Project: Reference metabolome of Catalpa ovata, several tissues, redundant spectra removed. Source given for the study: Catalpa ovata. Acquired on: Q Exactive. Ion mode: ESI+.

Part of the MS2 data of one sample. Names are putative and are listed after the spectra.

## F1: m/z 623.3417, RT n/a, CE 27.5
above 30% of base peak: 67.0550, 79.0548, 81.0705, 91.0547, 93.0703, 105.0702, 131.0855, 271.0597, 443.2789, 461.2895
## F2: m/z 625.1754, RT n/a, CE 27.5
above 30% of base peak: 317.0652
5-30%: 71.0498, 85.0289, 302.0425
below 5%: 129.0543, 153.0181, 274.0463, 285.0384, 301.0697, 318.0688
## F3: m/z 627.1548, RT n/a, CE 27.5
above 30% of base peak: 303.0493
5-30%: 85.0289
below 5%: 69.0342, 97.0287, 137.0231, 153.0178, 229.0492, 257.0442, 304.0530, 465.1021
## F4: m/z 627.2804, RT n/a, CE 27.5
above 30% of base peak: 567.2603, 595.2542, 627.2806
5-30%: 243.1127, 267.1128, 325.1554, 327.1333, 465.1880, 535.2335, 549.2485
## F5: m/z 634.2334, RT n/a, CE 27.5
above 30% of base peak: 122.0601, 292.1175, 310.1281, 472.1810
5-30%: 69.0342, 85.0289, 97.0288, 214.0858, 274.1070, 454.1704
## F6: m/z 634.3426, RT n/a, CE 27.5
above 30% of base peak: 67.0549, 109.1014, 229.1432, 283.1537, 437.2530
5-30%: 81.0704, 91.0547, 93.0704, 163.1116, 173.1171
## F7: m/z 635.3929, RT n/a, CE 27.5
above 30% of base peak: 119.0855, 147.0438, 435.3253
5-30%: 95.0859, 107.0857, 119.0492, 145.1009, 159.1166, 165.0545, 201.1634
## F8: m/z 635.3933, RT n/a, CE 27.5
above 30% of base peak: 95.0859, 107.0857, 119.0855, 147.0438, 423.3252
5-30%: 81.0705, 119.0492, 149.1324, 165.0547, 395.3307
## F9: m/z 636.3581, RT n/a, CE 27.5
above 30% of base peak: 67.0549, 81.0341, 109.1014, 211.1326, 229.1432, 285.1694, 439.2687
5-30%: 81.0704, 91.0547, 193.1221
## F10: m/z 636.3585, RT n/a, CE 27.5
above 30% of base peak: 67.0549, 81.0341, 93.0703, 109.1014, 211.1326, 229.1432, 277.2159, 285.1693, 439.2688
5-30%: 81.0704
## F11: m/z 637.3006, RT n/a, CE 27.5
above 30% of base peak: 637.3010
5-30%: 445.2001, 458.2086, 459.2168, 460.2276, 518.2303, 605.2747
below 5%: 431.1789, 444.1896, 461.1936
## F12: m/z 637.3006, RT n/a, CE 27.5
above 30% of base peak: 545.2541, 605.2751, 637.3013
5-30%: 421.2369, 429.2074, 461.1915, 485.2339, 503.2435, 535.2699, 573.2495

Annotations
F1 (623.3417): The ion is C33H51O11+.
Annotated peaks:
67.0550: C5H7+
79.0548: C6H7+
81.0705: C6H9+
91.0547: C7H7+
93.0703: C7H9+
105.0702: C8H9+
131.0855: C10H11+
271.0597: C15H11O5+
443.2789: C27H39O5+
461.2895: C27H41O6+
F2 (625.1754): The ion is C28H33O16+. Class: Flavonoids.
Annotated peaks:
71.0498: C4H7O+
85.0289: C4H5O2+
153.0181: C7H5O4+
317.0652: C16H13O7+
F3 (627.1548): C27H30O17, seen as [M+H]+. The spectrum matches Quercetin 3-O-sophoroside, O(c1c(-c2ccc(O)c(O)c2)oc2cc(O)cc(O)c2c1=O)C1OC(CO)C(O)C(O)C1OC1OC(CO)C(O)C(O)C1O (MSI level 2). Ambiguous: Quercetin 3-gentiobioside (O=c1c(OC2OC(COC3OC(CO)C(O)C(O)C3O)C(O)C(O)C2O)c(-c2ccc(O)c(O)c2)oc2cc(O)cc(O)c12) fits too. (Phenylpropanoids and polyketides / Flavonoids).
Annotated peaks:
69.0342: C4H5O+
85.0289: C4H5O2+
97.0287: C5H5O2+
137.0231: C7H5O3+
153.0178: C7H5O4+
229.0492: C13H9O4+
257.0442: C14H9O5+
303.0493: C15H11O7+
F4 (627.2804): Ion C35H39N4O7+, likely [M+H]+ of C35H38N4O7; structure open. Class: Tetrapyrroles and derivatives.
Structure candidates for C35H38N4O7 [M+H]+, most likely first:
C=CC1=C(C)C(=CC2=NC(=C3c4[nH]c(Cc5[nH]c(C=O)c(C)c5CC)c(C)c4C(=O)C3C(=O)OC)C(CCC(=O)O)C2C)NC1=O: 0.11
other: 0.89
Annotated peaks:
243.1127: C14H15N2O2+
267.1128: C16H15N2O2+
325.1554: C19H21N2O3+
327.1333: C18H19N2O4+
535.2335: C32H31N4O4+ (C3H8O3 lost)
549.2485: C33H33N4O4+ (C2H6O3 lost)
567.2603: C33H35N4O5+ (C2H4O2 lost)
595.2542: C34H35N4O6+ (CH4O lost)
627.2806: C35H39N4O7+ (precursor)
F5 (634.2334): The ion is C27H40NO16+.
Annotated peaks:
69.0342: C4H5O+
85.0289: C4H5O2+
97.0288: C5H5O2+
122.0601: C7H8NO+
214.0858: C13H12NO2+
274.1070: C15H16NO4+
292.1175: C15H18NO5+
310.1281: C15H20NO6+
454.1704: C21H28NO10+
472.1810: C21H30NO11+
F6 (634.3426): Ion C30H52NO13+, likely [M+NH4]+ of C30H48O13; structure open.
Annotated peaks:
67.0549: C5H7+
81.0704: C6H9+
91.0547: C7H7+
93.0704: C7H9+
109.1014: C8H13+
163.1116: C11H15O+
173.1171: C9H17O3+
229.1432: C12H21O4+
283.1537: C15H23O5+
437.2530: C24H37O7+
F7 (635.3929): Ion C39H55O7+, likely [M+H]+ of C39H54O7; structure open.
Annotated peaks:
95.0859: C7H11+
107.0857: C8H11+
119.0492: C8H7O+
119.0855: C9H11+
145.1009: C11H13+
147.0438: C9H7O2+
159.1166: C12H15+
165.0545: C9H9O3+
201.1634: C15H21+
435.3253: C30H43O2+
F8 (635.3933): Ion C39H55O7+, likely [M+H]+ of C39H54O7; structure open.
Annotated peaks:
81.0705: C6H9+
95.0859: C7H11+
107.0857: C8H11+
119.0492: C8H7O+
119.0855: C9H11+
147.0438: C9H7O2+
149.1324: C11H17+
165.0547: C9H9O3+
395.3307: C28H43O+
423.3252: C29H43O2+
F9 (636.3581): Ion C30H54NO13+, likely [M+NH4]+ of C30H50O13; structure open.
Annotated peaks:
67.0549: C5H7+
81.0341: C5H5O+
81.0704: C6H9+
91.0547: C7H7+
109.1014: C8H13+
193.1221: C12H17O2+
211.1326: C12H19O3+
229.1432: C12H21O4+
285.1694: C15H25O5+
439.2687: C24H39O7+
F10 (636.3585): Ion C30H54NO13+, likely [M+NH4]+ of C30H50O13; structure open.
Annotated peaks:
67.0549: C5H7+
81.0341: C5H5O+
81.0704: C6H9+
93.0703: C7H9+
109.1014: C8H13+
211.1326: C12H19O3+
229.1432: C12H21O4+
277.2159: C18H29O2+
285.1693: C15H25O5+
439.2688: C24H39O7+
F11 (637.3006): Ion C37H41N4O6+, likely [M+H]+ of C37H40N4O6; structure open. Class: Tetrapyrroles and derivatives.
Structure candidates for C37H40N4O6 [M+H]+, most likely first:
C=CC1=C(C)C2=CC3=NC(=C(CC(=O)OC)C4=NC(=CC5=NC(=CC1=N2)C(C)=C5CC)C(C)=C4C(=O)OC)C(CCC(=O)OC)C3C: 0.17
C=Cc1c2[nH]c(c1C)C=C1NC(=C3c4[nH]c(c(C)c4C(=O)C3C(=O)OC)C=c3[nH]c(c(C=O)c3CC)=C2)C(CCC(=O)OCC)C1C: 0.09
other: 0.74
Annotated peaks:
431.1789: C34H23+
458.2086: C27H28N3O4+
460.2276: C32H30NO2+
461.1936: C26H27N3O5+•
518.2303: C29H32N3O6+
605.2747: C36H37N4O5+ (CH4O lost)
637.3010: C37H41N4O6+ (precursor)
F12 (637.3006): Ion C37H41N4O6+, likely [M+H]+ of C37H40N4O6; structure open. Class: Tetrapyrroles and derivatives.
Structure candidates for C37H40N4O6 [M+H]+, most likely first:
C=Cc1c(C)c2cc3[nH]c(cc4nc(c(CC(=O)OC)c5nc(cc1[nH]2)C(C)=C5C(=O)OC)C(CCC(=O)OC)C4C)c(C)c3C=C: 0.23
other: 0.77
Annotated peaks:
421.2369: C27H33O4+
461.1915: C35H25O+
535.2699: C33H35N4O3+
545.2541: C34H33N4O3+ (C3H8O3 lost)
573.2495: C35H33N4O4+ (C2H8O2 lost)
605.2751: C36H37N4O5+ (CH4O lost)
637.3013: C37H41N4O6+ (precursor)
